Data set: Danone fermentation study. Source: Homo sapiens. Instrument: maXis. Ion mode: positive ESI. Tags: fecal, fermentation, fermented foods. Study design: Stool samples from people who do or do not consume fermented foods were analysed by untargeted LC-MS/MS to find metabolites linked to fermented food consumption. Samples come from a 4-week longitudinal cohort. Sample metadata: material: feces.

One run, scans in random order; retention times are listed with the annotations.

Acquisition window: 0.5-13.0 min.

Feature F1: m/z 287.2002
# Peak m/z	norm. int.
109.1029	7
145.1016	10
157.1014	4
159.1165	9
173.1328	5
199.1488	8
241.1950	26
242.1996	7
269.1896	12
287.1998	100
Composition C19H27O2+; not identified further. Eluted at 3.2 min.

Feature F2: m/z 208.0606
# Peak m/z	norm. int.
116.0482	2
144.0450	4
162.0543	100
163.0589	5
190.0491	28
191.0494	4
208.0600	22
Peaks explained: 190.0491 C10H8NO3+, 162.0543 C9H8NO2+, 144.0450 C9H6NO+. Likely formula C10H9NO4 ([M+H]+, ion C10H10NO4+). Eluted at 1.6 min.
Candidates for C10H9NO4 [M+H]+, with the chance of each: 2-(6-hydroxy-2-oxo-1,3-dihydroindol-3-yl)acetic acid, O=C(O)CC1C(=O)Nc2cc(O)ccc21, p=0.08 | 2-(7-hydroxy-2-oxo-1,3-dihydroindol-3-yl)acetic acid, O=C(O)CC1C(=O)Nc2c(O)cccc21, p=0.07 | 2-(5-hydroxy-2-oxo-1,3-dihydroindol-3-yl)acetic acid, O=C(O)CC1C(=O)Nc2ccc(O)cc21 (in silico), p=0.05 | not listed, p=0.80

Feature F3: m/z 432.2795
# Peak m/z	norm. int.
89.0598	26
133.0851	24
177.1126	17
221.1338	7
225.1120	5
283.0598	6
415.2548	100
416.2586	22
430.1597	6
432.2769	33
Composition C18H42NO10+; not identified further. Another ion of the same compound would help confirm this. Eluted at 2.4 min.

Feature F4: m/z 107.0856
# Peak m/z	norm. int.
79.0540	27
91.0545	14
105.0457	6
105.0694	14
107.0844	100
Composition C8H11+; not identified further. Eluted at 2.4 min.

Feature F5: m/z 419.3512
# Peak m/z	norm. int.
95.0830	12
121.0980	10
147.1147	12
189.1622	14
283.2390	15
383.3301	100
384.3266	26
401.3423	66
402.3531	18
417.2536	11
Composition C27H47O3+; not identified further. Eluted at 5.2 min.

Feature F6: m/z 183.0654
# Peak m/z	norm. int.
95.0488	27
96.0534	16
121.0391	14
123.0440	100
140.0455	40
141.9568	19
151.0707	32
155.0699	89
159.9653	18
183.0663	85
Assigned ions: 155.0699 C8H11O3+, 123.0440 C7H7O2+, 95.0488 C6H7O+. Likely formula C9H10O4 ([M+H]+, ion C9H11O4+). Eluted at 2.4 min.
Candidates for C9H10O4 [M+H]+, with the chance of each: Syringaldehyde, COc1cc(C=O)cc(OC)c1O, p=0.35 | 2-hydroxy-4,6-dimethoxybenzaldehyde, COc1cc(O)c(C=O)c(OC)c1, p=0.06 | COC1=C(OC)C2OC2(C=O)C=C1, p=0.06 | not listed, p=0.53

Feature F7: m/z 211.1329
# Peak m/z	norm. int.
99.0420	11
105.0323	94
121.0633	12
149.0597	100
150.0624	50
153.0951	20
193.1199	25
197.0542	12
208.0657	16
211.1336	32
Composition C12H19O3+; not identified further. Eluted at 3.1 min.

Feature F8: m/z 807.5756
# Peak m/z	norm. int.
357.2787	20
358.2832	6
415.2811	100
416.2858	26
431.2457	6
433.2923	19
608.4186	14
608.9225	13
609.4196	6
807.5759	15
Assigned ions: 415.2811 C24H40NaO4+, 357.2787 C24H37O2+. Composition C48H80NaO8+; not identified further. Class: Steroids and steroid derivatives. Eluted at 5.2 min.

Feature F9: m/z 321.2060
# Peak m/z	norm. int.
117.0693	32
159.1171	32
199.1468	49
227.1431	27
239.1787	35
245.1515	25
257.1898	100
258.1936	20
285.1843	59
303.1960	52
Likely formula C19H28O4 ([M+H]+, ion C19H29O4+). Eluted at 3.6 min.

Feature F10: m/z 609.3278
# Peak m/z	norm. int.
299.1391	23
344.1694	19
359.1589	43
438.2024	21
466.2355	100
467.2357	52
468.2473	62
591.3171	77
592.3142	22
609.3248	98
Fragments: 591.3171 C33H43N4O6+, 468.2473 C26H34N3O5+, 466.2355 C31H32NO3+, 359.1589 C19H23N2O5+. Likely formula C33H44N4O7 ([M+H]+, ion C33H45N4O7+). Class: Tetrapyrroles and derivatives. Eluted at 3.3 min.

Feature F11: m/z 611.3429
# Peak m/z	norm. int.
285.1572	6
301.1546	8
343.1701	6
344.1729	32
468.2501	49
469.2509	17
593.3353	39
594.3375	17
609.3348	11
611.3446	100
Likely formula C33H46N4O7 ([M+H]+, ion C33H47N4O7+). Class: Tetrapyrroles and derivatives. Eluted at 3.3 min.
Candidates for C33H46N4O7 [M+H]+, with the chance of each: CCC1C(C=C2NC(Cc3[nH]c(CC4NC(=O)C(C(C)O)=C4C)c(C)c3CCC(=O)O)=C(CCC(=O)O)C2C)NC(=O)C1C, p=0.06 | CC=C1C(O)NC(Cc2[nH]c(C=c3[nH]c(=C(O)C4NC(=O)C(C)C4CC)c(C)c3CCC(=O)O)c(CCC(=O)O)c2C)C1C, p=0.06 | not listed, p=0.88

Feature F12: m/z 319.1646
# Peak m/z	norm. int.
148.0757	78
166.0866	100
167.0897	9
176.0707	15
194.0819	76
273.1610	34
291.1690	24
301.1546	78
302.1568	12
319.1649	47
Likely formula C17H22N2O4 ([M+H]+, ion C17H23N2O4+). Eluted at 3.2 min.
